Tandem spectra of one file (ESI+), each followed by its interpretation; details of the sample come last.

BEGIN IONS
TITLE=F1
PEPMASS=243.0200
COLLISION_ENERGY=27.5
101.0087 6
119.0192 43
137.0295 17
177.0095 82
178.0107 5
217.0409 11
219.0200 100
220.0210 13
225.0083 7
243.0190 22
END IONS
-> Unassigned.

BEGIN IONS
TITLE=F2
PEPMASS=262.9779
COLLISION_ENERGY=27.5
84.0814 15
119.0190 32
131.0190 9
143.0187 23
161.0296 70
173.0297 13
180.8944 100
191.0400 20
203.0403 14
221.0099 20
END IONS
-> No annotation.

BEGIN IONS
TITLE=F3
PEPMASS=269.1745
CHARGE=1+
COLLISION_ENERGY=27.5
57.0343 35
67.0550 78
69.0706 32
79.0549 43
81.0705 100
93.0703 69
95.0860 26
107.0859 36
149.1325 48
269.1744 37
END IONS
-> Composition C15H25O4+; not identified further. Confidence 1.00.

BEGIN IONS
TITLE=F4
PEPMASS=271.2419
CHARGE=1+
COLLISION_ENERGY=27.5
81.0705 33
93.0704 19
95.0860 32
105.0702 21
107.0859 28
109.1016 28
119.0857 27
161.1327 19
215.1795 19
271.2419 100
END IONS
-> Composition C20H31+; not identified further. Confidence 1.00.

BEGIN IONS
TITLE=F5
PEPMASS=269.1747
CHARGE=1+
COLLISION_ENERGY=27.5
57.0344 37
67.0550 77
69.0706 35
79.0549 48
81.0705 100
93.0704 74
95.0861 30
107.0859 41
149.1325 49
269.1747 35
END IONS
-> Composition C15H25O4+; not identified further. Confidence 1.00.

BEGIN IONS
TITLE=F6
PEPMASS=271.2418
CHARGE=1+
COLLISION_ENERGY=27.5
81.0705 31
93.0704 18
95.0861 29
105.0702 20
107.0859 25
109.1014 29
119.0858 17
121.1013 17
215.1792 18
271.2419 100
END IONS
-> Composition C20H31+; not identified further. Confidence 1.00.

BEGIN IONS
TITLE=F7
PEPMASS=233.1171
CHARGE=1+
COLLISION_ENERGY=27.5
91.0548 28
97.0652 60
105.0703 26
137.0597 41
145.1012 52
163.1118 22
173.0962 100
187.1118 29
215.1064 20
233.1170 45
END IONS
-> Composition C14H17O3+; not identified further. Confidence 1.00.

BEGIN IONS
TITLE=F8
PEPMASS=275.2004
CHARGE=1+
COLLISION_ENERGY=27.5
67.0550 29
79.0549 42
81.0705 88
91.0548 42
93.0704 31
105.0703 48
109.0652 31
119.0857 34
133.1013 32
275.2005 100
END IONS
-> Composition C18H27O2+; not identified further. Confidence 1.00.

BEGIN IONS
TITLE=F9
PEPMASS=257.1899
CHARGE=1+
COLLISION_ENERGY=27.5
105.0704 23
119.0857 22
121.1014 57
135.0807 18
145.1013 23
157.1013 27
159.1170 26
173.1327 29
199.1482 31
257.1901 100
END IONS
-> Composition C18H25O+; not identified further. Confidence 1.00.

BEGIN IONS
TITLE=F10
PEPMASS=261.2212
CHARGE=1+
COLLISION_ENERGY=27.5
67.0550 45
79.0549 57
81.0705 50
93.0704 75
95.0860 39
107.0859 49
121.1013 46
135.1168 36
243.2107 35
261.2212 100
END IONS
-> Composition C18H29O+; not identified further. Confidence 1.00.

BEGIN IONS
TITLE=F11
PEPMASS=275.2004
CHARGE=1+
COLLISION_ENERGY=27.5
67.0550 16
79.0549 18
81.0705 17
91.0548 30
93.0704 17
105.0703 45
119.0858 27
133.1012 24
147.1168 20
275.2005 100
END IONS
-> Composition C18H27O2+; not identified further. Likely class: Fatty Acyls. Confidence 1.00.

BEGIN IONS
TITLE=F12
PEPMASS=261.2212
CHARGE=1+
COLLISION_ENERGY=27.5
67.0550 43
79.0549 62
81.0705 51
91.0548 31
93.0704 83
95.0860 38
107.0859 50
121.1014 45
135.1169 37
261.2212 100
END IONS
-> Composition C18H29O+; not identified further. Confidence 1.00.

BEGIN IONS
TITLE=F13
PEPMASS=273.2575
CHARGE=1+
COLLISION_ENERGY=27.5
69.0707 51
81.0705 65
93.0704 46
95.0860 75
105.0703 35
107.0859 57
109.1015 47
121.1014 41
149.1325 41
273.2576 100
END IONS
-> Composition C20H33+; not identified further. Confidence 1.00.

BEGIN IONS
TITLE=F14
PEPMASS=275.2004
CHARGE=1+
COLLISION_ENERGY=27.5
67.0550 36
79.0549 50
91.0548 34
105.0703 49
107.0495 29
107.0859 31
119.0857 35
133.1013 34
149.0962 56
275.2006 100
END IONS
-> Composition C18H27O2+; not identified further. Confidence 1.00.

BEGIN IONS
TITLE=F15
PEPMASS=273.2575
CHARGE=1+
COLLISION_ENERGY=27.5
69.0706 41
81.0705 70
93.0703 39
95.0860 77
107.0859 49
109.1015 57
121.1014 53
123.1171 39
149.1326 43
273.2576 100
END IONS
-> Composition C20H33+; not identified further. Confidence 1.00.

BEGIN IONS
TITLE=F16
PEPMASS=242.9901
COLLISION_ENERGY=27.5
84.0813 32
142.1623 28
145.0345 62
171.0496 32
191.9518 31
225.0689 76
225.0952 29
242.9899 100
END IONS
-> Unassigned.

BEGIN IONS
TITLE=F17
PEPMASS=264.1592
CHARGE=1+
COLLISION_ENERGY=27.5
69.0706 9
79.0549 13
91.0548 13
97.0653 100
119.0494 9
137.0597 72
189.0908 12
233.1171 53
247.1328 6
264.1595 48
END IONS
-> Composition C15H22NO3+; not identified further. Confidence 1.00.

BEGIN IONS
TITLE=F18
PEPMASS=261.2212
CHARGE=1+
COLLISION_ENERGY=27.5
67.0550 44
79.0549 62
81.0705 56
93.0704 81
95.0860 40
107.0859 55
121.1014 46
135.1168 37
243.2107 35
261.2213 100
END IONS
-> Composition C18H29O+; not identified further. Confidence 1.00.

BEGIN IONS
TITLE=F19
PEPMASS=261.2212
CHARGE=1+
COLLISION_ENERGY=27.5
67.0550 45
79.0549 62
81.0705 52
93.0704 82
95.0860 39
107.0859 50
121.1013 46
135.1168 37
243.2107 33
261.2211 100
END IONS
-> Composition C18H29O+; not identified further. Confidence 1.00.

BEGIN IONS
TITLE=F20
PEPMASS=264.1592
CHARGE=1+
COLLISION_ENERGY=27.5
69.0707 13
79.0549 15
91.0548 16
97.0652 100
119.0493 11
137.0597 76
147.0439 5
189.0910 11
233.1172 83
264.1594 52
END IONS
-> Composition C15H22NO3+; not identified further. Confidence 1.00.

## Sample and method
Organism listed for the study: Portulaca oleracea
Acquired on: Q Exactive
Project: Reference metabolome of Portulaca oleracea, several tissues, redundant spectra removed
